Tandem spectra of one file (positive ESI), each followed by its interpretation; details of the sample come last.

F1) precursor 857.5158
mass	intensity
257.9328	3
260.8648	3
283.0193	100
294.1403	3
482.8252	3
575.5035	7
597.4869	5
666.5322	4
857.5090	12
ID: C43H79NaO13P+; most likely C43H79O13P as [M+Na]+. No structure assigned. Class: Glycerophospholipids. Confidence 0.96.
Annotated peaks: 283.0193 C6H13NaO9P+ | 857.5090 precursor

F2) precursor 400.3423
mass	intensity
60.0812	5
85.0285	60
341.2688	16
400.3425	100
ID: Composition C23H46NO4+; not identified further. Confidence 1.00.
Annotated peaks: 60.0812 C3H10N+ | 85.0285 C4H5O2+ | 341.2688 C20H37O4+ (loss of C3H9N) | 400.3425 precursor

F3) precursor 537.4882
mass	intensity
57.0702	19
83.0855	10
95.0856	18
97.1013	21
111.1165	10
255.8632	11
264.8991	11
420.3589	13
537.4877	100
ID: Composition C34H65O4+; not identified further. Confidence 0.92.
Annotated peaks: 57.0702 C4H9+ | 83.0855 C6H11+ | 95.0856 C7H11+ | 97.1013 C7H13+ | 111.1165 C8H15+ | 420.3589 C27H48O3+• | 537.4877 precursor

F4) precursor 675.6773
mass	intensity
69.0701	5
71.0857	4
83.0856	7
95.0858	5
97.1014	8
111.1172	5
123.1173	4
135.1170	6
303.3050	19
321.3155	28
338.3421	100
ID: Composition C44H87N2O2+; not identified further. Confidence 0.99.
Annotated peaks: 69.0701 C5H9+ | 71.0857 C5H11+ | 83.0856 C6H11+ | 95.0858 C7H11+ | 97.1014 C7H13+ | 111.1172 C8H15+ | 123.1173 C9H15+ | 135.1170 C10H15+ | 303.3050 C22H39+ | 321.3155 C22H41O+ | 338.3421 C22H44NO+

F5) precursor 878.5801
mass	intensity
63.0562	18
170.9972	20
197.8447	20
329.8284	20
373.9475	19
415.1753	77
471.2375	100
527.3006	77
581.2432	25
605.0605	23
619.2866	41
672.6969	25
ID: Unassigned.

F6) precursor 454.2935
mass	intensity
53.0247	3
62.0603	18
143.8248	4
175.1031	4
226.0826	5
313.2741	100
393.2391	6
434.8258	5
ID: [M+H]+ of LPE 16:0, C21H44NO7P (rule-based lipid annotation).
Annotated peaks: 62.0603 C2H8NO+ | 313.2741 C19H37O3+ | 393.2391 C19H38O6P+ (loss of C2H7NO)

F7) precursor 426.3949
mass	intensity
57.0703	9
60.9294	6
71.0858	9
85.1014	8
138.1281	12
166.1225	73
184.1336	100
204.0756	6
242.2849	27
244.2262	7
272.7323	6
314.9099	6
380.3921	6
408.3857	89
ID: C26H52NO3+; most likely C26H51NO3 as [M+H]+. No structure assigned. Confidence 0.91.
Candidates for C26H51NO3 [M+H]+, with the chance of each: CCCCCCCCCCCCCCCCNC(=O)CCCCCCCCC(=O)O (in silico): 20% | none of these: 80%
Annotated peaks: 57.0703 C4H9+ | 71.0858 C5H11+ | 85.1014 C6H13+ | 138.1281 C9H16N+ | 166.1225 C10H16NO+ | 184.1336 C10H18NO2+ | 242.2849 C16H36N+ | 408.3857 C26H50NO2+ (loss of H2O)

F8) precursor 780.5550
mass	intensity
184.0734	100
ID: Fragments are those of a phosphatidylcholine. Mass fits PC 36:5, C44H78NO8P, as [M+H]+. Sum composition; the individual chains are not resolved.
Annotated peaks: 184.0734 C5H15NO4P+

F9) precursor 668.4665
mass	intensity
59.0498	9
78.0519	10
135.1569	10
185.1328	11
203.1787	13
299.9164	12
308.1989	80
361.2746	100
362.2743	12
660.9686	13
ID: Composition C37H67NO7P+; not identified further. Confidence 1.00.
Annotated peaks: 59.0498 C3H7O+ | 185.1328 C14H17+ | 308.1989 C14H31NO4P+ | 361.2746 C23H37O3+

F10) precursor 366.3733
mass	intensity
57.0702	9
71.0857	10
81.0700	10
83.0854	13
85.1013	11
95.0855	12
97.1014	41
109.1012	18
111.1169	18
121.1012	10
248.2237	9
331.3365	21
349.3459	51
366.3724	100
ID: Composition C24H48NO+; not identified further. Confidence 1.00.
Annotated peaks: 57.0702 C4H9+ | 71.0857 C5H11+ | 81.0700 C6H9+ | 83.0854 C6H11+ | 85.1013 C6H13+ | 95.0855 C7H11+ | 97.1014 C7H13+ | 109.1012 C8H13+ | 111.1169 C8H15+ | 121.1012 C9H13+ | 331.3365 C24H43+ (loss of H2O + NH3) | 349.3459 C24H45O+ (loss of NH3) | 366.3724 precursor

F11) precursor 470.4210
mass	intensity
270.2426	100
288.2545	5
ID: Composition C28H56NO4+; not identified further. Confidence 1.00.
Annotated peaks: 270.2426 C16H32NO2+ | 288.2545 C16H34NO3+

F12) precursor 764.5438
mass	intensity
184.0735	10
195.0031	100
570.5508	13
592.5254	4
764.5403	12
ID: Unassigned.

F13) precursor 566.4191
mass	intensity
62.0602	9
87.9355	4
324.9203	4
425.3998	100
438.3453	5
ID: Level 3: LPE 24:0 | C29H60NO7P | [M+H]+.
Annotated peaks: 62.0602 C2H8NO+ | 425.3998 C27H53O3+

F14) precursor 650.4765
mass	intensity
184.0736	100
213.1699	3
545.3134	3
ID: [M+H]+ of PC 26:0, C34H68NO8P (rule-based lipid annotation). Sum composition; the individual chains are not resolved.
Annotated peaks: 184.0736 C5H15NO4P+

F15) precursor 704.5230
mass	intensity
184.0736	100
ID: C38H75NO8P+; most likely C38H74NO8P as [M+H]+. No structure assigned. Confidence 1.00.
Annotated peaks: 184.0736 C5H15NO4P+

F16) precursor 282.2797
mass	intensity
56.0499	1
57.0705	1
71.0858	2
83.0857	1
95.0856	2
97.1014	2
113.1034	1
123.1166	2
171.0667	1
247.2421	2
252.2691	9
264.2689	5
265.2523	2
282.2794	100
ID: Composition C18H36NO+; not identified further. Confidence 1.00.
Annotated peaks: 56.0499 C3H6N+ | 57.0705 C4H9+ | 71.0858 C5H11+ | 83.0857 C6H11+ | 95.0856 C7H11+ | 97.1014 C7H13+ | 123.1166 C9H15+ | 247.2421 C18H31+ (loss of H2O + NH3) | 252.2691 C17H34N+ (loss of CH2O) | 264.2689 C18H34N+ (loss of H2O) | 265.2523 C18H33O+ (loss of NH3) | 282.2794 precursor

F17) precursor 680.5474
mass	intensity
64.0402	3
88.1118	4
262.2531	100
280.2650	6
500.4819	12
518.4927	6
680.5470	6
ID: C40H74NO7+; most likely C40H75NO8 as [M+H-H2O]+. No structure assigned. Class: Sphingolipids. Confidence 0.98.
Annotated peaks: 262.2531 C18H32N+ | 280.2650 C18H34NO+ | 500.4819 C34H62NO+ | 518.4927 C34H64NO2+ | 680.5470 precursor

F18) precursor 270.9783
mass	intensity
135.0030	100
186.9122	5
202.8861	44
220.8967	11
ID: Unknown.

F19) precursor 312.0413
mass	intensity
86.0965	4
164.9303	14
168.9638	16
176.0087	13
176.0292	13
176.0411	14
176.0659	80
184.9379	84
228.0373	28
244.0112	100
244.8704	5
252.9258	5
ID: Unassigned.

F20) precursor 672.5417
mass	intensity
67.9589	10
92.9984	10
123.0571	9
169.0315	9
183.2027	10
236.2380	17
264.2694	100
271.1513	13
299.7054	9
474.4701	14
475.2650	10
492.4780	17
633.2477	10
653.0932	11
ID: [M+H]+ of HexCer 18:1;O2/14:0, C38H73NO8 (rule-based lipid annotation). Double-bond positions are not determined.
Annotated peaks: 236.2380 C16H30N+ | 264.2694 C18H34N+ | 492.4780 C32H62NO2+

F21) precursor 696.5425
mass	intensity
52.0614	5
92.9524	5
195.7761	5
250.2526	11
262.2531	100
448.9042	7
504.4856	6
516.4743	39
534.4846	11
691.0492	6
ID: C40H74NO8+; most likely C40H73NO8 as [M+H]+. No structure assigned. Confidence 0.93.
Annotated peaks: 250.2526 C17H32N+ | 262.2531 C18H32N+

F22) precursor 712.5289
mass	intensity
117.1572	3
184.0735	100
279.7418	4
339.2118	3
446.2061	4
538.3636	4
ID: ether phosphatidylcholine; PC O-32:4; C40H74NO7P; [M+H]+. Only the total of carbons and double bonds is known.
Annotated peaks: 184.0735 C5H15NO4P+

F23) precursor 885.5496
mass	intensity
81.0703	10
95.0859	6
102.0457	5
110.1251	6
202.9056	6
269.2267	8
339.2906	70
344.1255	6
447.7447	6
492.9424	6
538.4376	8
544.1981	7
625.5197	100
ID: C47H82O13P+; most likely C47H81O13P as [M+H]+. No structure assigned. Confidence 0.95.
Annotated peaks: 81.0703 C6H9+ | 95.0859 C7H11+ | 269.2267 C20H29+ | 339.2906 C21H39O3+

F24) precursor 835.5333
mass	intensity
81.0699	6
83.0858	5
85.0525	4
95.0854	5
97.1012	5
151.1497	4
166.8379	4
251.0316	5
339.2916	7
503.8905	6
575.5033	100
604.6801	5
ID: C43H80O13P+; most likely C43H79O13P as [M+H]+. No structure assigned. Confidence 0.95.
Annotated peaks: 81.0699 C6H9+ | 83.0858 C6H11+ | 95.0854 C7H11+ | 97.1012 C7H13+ | 251.0316 C8H12O7P+ | 575.5033 C37H67O4+

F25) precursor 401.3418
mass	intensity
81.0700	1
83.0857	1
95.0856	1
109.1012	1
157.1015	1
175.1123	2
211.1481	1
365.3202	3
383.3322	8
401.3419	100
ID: Composition C27H45O2+; not identified further. Confidence 1.00.
Annotated peaks: 81.0700 C6H9+ | 83.0857 C6H11+ | 95.0856 C7H11+ | 109.1012 C8H13+ | 157.1015 C12H13+ | 175.1123 C12H15O+ | 211.1481 C16H19+ | 365.3202 C27H41+ (loss of 2 H2O) | 383.3322 C27H43O+ (loss of H2O) | 401.3419 precursor

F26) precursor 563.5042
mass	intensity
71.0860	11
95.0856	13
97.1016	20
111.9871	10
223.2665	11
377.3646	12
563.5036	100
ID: Composition C36H67O4+; not identified further. Confidence 0.93.
Annotated peaks: 71.0860 C5H11+ | 95.0856 C7H11+ | 97.1016 C7H13+ | 563.5036 precursor

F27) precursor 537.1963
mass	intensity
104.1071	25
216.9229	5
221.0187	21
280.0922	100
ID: Composition C16H40N2NaO12P2+; not identified further. Confidence 0.97.
Annotated peaks: 104.1071 C5H14NO+ | 280.0922 C8H20NNaO6P+

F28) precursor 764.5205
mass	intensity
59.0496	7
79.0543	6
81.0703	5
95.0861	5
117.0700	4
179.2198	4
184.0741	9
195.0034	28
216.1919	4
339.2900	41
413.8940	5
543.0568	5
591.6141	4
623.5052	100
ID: Composition C43H75NO8P+; not identified further. Confidence 0.99.
Annotated peaks: 59.0496 C3H7O+ | 79.0543 C6H7+ | 81.0703 C6H9+ | 95.0861 C7H11+ | 117.0700 C9H9+ | 184.0741 C5H15NO4P+ | 339.2900 C21H39O3+ | 623.5052 C41H67O4+

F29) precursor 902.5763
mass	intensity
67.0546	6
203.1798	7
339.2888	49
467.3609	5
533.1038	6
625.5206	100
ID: phosphatidylinositol; PI 38:5; C47H81O13P; [M+NH4]+.
Annotated peaks: 67.0546 C5H7+ | 203.1798 C15H23+ | 339.2888 C21H39O3+ | 625.5206 C41H69O4+

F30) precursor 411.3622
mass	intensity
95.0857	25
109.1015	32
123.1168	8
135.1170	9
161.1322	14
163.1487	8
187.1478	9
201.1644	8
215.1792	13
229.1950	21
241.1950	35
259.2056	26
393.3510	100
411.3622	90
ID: Composition C29H47O+; not identified further. Class: Steroids and steroid derivatives. Confidence 0.97.
Annotated peaks: 95.0857 C7H11+ | 109.1015 C8H13+ | 123.1168 C9H15+ | 135.1170 C10H15+ | 161.1322 C12H17+ | 163.1487 C12H19+ | 187.1478 C14H19+ | 201.1644 C15H21+ | 215.1792 C16H23+ | 229.1950 C17H25+ | 241.1950 C18H25+ | 259.2056 C18H27O+ | 393.3510 C29H45+ (loss of H2O) | 411.3622 precursor

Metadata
Source: Homo sapiens
Mass spectrometer: Thermo Q Exactive Orbitrap
Preparation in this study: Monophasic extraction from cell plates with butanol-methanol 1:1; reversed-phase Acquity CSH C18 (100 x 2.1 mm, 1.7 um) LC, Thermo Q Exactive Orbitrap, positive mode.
Extract: butanol-methanol 1:1
Genotype: THEM6 knockout 1 (CRISPR)
Strain: 22Rv1
Material: prostate cancer cells
This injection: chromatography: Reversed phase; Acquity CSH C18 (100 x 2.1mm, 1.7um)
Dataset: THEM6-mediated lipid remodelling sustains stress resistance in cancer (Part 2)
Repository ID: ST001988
